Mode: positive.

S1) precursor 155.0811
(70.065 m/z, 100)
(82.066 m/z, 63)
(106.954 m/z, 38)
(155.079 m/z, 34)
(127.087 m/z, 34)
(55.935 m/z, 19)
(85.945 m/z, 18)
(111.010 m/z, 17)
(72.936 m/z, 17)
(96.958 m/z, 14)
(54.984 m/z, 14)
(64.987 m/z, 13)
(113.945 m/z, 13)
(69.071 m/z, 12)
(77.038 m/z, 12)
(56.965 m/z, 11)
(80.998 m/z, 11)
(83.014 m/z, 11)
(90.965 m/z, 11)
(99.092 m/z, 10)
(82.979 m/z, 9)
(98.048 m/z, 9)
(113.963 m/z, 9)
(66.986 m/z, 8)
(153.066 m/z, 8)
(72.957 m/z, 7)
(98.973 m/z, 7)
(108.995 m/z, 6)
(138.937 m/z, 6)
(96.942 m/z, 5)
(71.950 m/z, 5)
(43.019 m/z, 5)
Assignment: The ion is C7H11N2O2+. (p = 1.00). Retention time: 2.7 min.
Possible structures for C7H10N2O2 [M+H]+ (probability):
  Cyclo-prolylglycine, O=C1NCC(=O)N2CCCC12, p=25%
  3-propylidenepiperazine-2,5-dione, CCC=C1NC(=O)CNC1=O, p=5%
  6,7,8,8a-tetrahydro-4H-pyrrolo[1,2-a]pyrazine-1,3-dione, O=C1CN2CCCC2C(=O)N1, p=4%
  other, p=66%
Fragment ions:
  69.071 C5H9+
  70.065 C4H8N+
  77.038 C6H5+
  80.998 C4HO2+
  82.066 C5H8N+
  99.092 C5H11N2+
  127.087 C6H11N2O+

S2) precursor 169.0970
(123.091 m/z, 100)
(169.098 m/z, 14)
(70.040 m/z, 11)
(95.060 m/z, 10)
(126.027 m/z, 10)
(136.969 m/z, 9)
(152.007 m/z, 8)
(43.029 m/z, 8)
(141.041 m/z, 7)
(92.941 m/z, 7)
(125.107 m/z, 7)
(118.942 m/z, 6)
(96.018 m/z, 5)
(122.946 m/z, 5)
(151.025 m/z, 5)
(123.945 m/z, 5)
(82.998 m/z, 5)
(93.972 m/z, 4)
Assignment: Likely formula C8H12N2O2 ([M+H]+, ion C8H13N2O2+). (p = 0.98). Retention time: 1.9 min.
Fragment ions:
  95.060 C5H7N2+
  123.091 C7H11N2+
  125.107 C7H13N2+
  169.098 precursor

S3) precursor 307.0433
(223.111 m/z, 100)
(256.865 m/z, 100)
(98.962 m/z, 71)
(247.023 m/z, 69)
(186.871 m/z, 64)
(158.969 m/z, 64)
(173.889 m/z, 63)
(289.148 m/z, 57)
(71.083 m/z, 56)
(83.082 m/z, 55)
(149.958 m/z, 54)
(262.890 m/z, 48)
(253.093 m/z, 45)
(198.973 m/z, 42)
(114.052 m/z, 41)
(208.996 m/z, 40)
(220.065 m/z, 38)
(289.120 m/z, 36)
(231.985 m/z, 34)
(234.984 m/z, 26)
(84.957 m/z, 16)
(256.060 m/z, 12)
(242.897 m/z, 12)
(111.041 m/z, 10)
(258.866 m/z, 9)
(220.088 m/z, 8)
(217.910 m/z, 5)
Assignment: No confident match or formula. Retention time: 2.7 min.

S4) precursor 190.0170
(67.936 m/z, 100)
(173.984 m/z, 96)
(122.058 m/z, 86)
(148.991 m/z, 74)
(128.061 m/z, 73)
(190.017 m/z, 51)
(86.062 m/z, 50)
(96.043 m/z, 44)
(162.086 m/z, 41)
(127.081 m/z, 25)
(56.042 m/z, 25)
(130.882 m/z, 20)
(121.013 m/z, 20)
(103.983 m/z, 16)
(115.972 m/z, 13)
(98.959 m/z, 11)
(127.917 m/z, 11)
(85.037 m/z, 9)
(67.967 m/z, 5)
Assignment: Unassigned. Retention time: 3.0 min.

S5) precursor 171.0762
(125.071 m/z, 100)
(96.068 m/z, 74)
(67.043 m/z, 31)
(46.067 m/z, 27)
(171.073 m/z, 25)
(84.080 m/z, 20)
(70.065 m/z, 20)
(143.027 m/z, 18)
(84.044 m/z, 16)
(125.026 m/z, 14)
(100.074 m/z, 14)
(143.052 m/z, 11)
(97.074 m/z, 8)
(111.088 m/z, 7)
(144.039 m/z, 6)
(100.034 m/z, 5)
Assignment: Likely formula C7H10N2O3 ([M+H]+, ion C7H11N2O3+). (p = 0.98). Retention time: 0.9 min.
Possible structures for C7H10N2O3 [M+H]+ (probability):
  1-methyl-5-imidazolelactic acid, Cn1cncc1CC(O)C(=O)O, p=8%
  2-hydroxy-3-(1-methylimidazol-4-yl)propanoic acid, Cn1cnc(CC(O)C(=O)O)c1, p=4%
  other, p=88%
Fragment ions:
  70.065 C4H8N+
  84.044 C4H6NO+
  84.080 C5H10N+
  100.074 C5H10NO+
  125.071 C6H9N2O+

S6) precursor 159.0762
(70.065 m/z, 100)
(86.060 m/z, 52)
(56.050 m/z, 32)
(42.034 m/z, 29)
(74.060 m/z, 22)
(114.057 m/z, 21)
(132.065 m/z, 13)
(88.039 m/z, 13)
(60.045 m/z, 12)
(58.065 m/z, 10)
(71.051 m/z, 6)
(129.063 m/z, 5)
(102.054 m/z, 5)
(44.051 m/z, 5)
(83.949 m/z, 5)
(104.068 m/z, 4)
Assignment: The ion is C6H11N2O3+. (p = 0.97). Retention time: 0.8 min.
Fragment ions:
  42.034 C2H4N+
  56.050 C3H6N+
  58.065 C3H8N+
  60.045 C2H6NO+
  70.065 C4H8N+
  74.060 C3H8NO+
  86.060 C4H8NO+
  88.039 C3H6NO2+
  102.054 C4H8NO2+
  132.065 C5H10NO3+

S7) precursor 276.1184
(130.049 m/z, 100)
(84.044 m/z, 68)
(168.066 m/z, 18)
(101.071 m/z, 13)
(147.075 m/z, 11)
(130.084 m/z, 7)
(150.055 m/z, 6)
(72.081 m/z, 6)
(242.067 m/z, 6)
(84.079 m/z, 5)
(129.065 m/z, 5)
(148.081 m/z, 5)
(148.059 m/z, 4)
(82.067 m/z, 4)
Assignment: The ion is C10H18N3O6+. (p = 1.00). Retention time: 0.8 min.
Fragment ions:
  72.081 C4H10N+
  84.044 C4H6NO+
  101.071 C4H9N2O+
  129.065 C5H9N2O2+
  130.049 C5H8NO3+
  147.075 C5H11N2O3+
  148.059 C5H10NO4+
  150.055 C8H8NO2+
  168.066 C8H10NO3+

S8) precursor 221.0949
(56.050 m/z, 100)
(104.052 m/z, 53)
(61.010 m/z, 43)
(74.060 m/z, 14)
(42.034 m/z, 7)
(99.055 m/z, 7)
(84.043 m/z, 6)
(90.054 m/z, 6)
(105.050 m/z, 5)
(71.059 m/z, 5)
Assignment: Level 3: related to the [M+H]+ ion of Met-Leu, CSCCC(N)C(=O)NC(CC(C)C)C(=O)O, with -C3H6 (-42.0470 Da). Ion C8H17N2O3S+, neutral C8H16N2O3S. The link is tentative. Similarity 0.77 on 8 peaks. Retention time: 1.9 min.
Fragment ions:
  56.050 C3H6N+
  61.010 C2H5S+
  74.060 C3H8NO+
  90.054 C3H8NO2+
  99.055 C4H7N2O+
  104.052 C4H10NS+

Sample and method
Source: Homo sapiens
Instrument: 6545 Q-TOF LC/MS
Method: reversed-phase LC
Dose: 5 uL injection
Dataset: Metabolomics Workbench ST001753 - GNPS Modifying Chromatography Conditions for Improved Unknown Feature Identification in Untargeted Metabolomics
Tags: GNPS
Repository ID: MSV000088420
